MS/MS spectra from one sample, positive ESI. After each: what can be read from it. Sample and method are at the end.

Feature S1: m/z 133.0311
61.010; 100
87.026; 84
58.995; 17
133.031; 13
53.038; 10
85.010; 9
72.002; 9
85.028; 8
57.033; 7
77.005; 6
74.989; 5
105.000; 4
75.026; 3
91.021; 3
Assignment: Likely formula C5H8O2S ([M+H]+, ion C5H9O2S+). Likely class: Lactones. (p = 0.93). Retention 1.9 min.
Annotated peaks: 133.031 C5H9O2S+ (precursor); 105.000 C3H5O2S+ (C2H4 lost); 87.026 C4H7S+ (CH2O2 lost); 85.028 C4H5O2+ (CH4S lost); 85.010 C4H5S+ (CH4O2 lost); 77.005 C2H5OS+ (C3H4O lost); 74.989 C2H3OS+ (C3H6O lost); 61.010 C2H5S+ (C3H4O2 lost); 58.995 C2H3S+ (C3H6O2 lost); 57.033 C3H5O+ (C2H4OS lost); 53.038 C4H5+ (CH4O2S lost)
Structure candidates for C5H8O2S [M+H]+, most likely first: 3-methylsulfanyloxolan-2-one, CSC1CCOC1=O (0.42); not listed (0.58)

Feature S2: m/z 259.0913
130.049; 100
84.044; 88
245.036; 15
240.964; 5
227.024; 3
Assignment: Composition C10H15N2O6+; not identified further. Likely class: Carboxylic acids and derivatives. (p = 1.00). Retention 2.3 min.
Annotated peaks: 130.049 C5H8NO3+; 84.044 C4H6NO+

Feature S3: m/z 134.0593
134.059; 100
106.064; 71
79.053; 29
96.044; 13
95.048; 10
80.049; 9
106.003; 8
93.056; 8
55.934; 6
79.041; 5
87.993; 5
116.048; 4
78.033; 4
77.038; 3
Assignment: Composition C8H8NO+; not identified further. May be an in-source fragment. (p = 1.00). Retention 2.1 min.
Annotated peaks: 134.059 C8H8NO+ (precursor); 116.048 C8H6N+ (H2O lost); 106.064 C7H8N+ (CO lost); 96.044 C5H6NO+ (C3H2 lost); 95.048 C6H7O+ (C2HN lost); 93.056 C6H7N+•; 80.049 C5H6N+ (C3H2O lost); 79.053 C6H7+ (C2HNO lost); 78.033 C5H4N+ (C3H4O lost); 77.038 C6H5+ (C2H3NO lost)

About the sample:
Organism or sample type: Homo sapiens
Mass spectrometer: Orbitrap Fusion Lumos
Method: C18 HSS T3, positive mode
Extract: cold ethanol protein precipitation
Material: plasma (NIST SRM 1950)
Dataset: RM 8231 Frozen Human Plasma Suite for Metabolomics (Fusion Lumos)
